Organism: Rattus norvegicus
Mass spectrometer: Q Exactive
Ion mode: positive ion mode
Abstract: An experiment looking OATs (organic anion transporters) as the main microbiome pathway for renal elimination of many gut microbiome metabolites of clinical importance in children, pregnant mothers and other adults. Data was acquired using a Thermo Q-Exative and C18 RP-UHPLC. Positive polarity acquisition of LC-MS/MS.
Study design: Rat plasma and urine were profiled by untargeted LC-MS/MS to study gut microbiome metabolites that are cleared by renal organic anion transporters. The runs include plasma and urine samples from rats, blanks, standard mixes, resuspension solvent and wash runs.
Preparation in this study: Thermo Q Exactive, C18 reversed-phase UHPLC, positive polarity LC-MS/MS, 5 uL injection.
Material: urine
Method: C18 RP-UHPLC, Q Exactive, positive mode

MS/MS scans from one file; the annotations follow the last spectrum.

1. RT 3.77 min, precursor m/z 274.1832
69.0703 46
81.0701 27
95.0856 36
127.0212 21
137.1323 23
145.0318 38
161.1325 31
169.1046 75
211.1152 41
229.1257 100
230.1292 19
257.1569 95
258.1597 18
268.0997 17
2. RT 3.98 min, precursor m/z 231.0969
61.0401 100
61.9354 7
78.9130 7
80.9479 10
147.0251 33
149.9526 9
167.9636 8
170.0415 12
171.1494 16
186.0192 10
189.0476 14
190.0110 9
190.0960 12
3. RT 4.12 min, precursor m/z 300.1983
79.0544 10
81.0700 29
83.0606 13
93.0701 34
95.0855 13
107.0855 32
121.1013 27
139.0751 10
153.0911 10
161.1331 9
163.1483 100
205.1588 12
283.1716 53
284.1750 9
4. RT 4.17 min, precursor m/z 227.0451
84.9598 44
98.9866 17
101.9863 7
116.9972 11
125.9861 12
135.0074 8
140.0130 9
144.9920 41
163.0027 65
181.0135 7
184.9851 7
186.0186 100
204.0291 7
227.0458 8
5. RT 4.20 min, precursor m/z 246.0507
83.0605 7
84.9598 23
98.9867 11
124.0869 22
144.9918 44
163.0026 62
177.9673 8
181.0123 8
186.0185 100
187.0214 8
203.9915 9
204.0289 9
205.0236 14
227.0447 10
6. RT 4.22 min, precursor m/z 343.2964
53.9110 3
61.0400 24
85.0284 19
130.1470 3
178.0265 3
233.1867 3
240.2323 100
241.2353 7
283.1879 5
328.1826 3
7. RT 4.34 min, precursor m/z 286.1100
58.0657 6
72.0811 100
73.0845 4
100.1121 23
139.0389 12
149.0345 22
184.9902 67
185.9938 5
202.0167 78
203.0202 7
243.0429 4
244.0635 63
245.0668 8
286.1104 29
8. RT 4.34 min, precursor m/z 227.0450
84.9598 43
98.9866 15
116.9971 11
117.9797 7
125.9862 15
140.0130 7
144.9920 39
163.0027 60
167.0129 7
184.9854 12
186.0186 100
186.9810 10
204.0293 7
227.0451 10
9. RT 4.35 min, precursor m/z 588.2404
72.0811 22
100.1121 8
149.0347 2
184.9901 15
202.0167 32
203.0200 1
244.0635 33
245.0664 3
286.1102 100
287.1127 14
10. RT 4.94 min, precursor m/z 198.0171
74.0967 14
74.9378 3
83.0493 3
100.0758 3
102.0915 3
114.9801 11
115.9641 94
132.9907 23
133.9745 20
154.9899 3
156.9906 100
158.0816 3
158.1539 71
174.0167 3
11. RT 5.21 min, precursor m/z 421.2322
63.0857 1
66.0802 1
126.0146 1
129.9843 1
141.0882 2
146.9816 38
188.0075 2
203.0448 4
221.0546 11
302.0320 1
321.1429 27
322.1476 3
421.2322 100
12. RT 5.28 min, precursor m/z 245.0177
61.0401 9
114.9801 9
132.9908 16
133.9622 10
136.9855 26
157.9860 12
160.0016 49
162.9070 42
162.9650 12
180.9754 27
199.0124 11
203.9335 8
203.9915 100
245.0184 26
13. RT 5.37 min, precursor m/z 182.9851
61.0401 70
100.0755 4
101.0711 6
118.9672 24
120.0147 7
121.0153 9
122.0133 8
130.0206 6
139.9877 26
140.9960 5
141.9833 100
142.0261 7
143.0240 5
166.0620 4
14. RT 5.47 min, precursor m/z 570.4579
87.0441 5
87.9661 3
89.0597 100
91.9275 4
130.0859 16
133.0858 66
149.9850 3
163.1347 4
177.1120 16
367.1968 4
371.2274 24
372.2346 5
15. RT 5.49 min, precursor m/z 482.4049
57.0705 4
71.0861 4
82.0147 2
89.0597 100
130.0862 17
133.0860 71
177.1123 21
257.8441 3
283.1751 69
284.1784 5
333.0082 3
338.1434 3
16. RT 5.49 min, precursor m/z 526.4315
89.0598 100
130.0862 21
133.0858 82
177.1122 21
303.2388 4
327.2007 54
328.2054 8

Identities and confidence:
1 (274.1832): Composition C14H28NO2S+; not identified further.
Peak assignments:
  69.0703 C5H9+
  81.0701 C6H9+
  95.0856 C7H11+
  127.0212 C6H7OS+
  137.1323 C10H17+
  145.0318 C6H9O2S+
  161.1325 C12H17+
  169.1046 C10H17S+
  211.1152 C12H19OS+
  229.1257 C12H21O2S+
  257.1569 C14H25O2S+
2 (231.0969): No annotation.
3 (300.1983): Composition C16H30NO2S+; not identified further.
Peak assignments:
  79.0544 C6H7+
  81.0700 C6H9+
  93.0701 C7H9+
  95.0855 C7H11+
  107.0855 C8H11+
  121.1013 C9H13+
  139.0751 C8H11O2+
  153.0911 C9H13O2+
  161.1331 C12H17+
  163.1483 C12H19+
  205.1588 C14H21O+
  283.1716 C16H27O2S+
4 (227.0451): Unassigned.
5 (246.0507): No annotation.
6 (343.2964): [M]+ of C19H39N2O3: Lauramidopropyl betaine, CCCCCCCCCCCC(=O)NCCC[N+](C)(C)CC(=O)[O-], or an isomer much like it. Class: Carboxylic acids and derivatives.
Chance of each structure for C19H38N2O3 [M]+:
  Lauramidopropyl betaine, CCCCCCCCCCCC(=O)NCCC[N+](C)(C)CC(=O)[O-]: 94%
  not listed: 6%
Peak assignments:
  85.0284 C4H5O2+
  240.2323 C15H30NO+
7 (286.1100): C13H19NO4S, seen as [M+H]+. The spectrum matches probenecid, CCCN(CCC)S(=O)(=O)c1ccc(C(=O)O)cc1 (MSI level 2). Possibly an in-source product of 9.
Peak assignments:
  72.0811 C4H10N+
  100.1121 C6H14N+
  139.0389 C7H7O3+
  184.9902 C7H5O4S+
  202.0167 C7H8NO4S+
  244.0635 C10H14NO4S+
  286.1104 C13H20NO4S+ precursor
8 (227.0450): No annotation.
9 (588.2404): Best structure, with high confidence: probenecid, CCCN(CCC)S(=O)(=O)c1ccc(C(=O)O)cc1 (C13H19NO4S, [2M+NH4]+). This ion alone may not settle the call.
Peak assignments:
  72.0811 C4H10N+
  100.1121 C6H14N+
  184.9901 C7H5O4S+
  202.0167 C7H8NO4S+
  244.0635 C10H14NO4S+
  286.1102 C13H20NO4S+
10 (198.0171): No confident match or formula.
11 (421.2322): Ion C18H39NaO7P+, likely [M+Na]+ of C18H39O7P; structure open.
Chance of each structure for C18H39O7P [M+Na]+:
  Tri(butoxyethyl)phosphate, CCCCOCCOP(=O)(OCCOCCCC)OCCOCCCC: 17%
  not listed: 83%
Peak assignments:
  141.0882 C6H14NaO2+
  146.9816 C2H5NaO4P+
  203.0448 C6H13NaO4P+
  221.0546 C6H15NaO5P+
  321.1429 C12H27NaO6P+
  421.2322 C18H39NaO7P+ precursor
12 (245.0177): Not annotated.
13 (182.9851): Unassigned.
14 (570.4579): Ion C29H64NO9+, likely [M+NH4]+ of C29H60O9; structure open.
Chance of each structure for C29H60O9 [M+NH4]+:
  CCCCCCCCCCCC(C)OCCOCCOCCOCCOCCOCCOCCOCCO: 26%
  CCCCCCCCCCCCCOCCOCCOCCOCCOCCOCCOCCOCCO: 14%
  CCCCCCCCCCC(CC)OCCOCCOCCOCCOCCOCCOCCOCCO (in silico): 4%
  CCCCCCC(CCCCCC)OCCOCCOCCOCCOCCOCCOCCOCCO (in silico): 3%
  not listed: 53%
Peak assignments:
  87.0441 C4H7O2+
  89.0597 C4H9O2+
  133.0858 C6H13O3+
  177.1120 C8H17O4+
  371.2274 C16H35O9+
15 (482.4049): Ion C25H56NO7+, likely [M+NH4]+ of C25H52O7; structure open. Class: Organooxygen compounds.
Chance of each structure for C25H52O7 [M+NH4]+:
  CCCCCCCCCCCCCOCCOCCOCCOCCOCCOCCO: 28%
  CCCCCCCCCCCC(C)OCCOCCOCCOCCOCCOCCO (in silico): 6%
  not listed: 66%
Peak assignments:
  57.0705 C4H9+
  71.0861 C5H11+
  283.1751 C12H27O7+
16 (526.4315): Composition C27H60NO8+; not identified further.
Peak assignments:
  327.2007 C14H31O8+
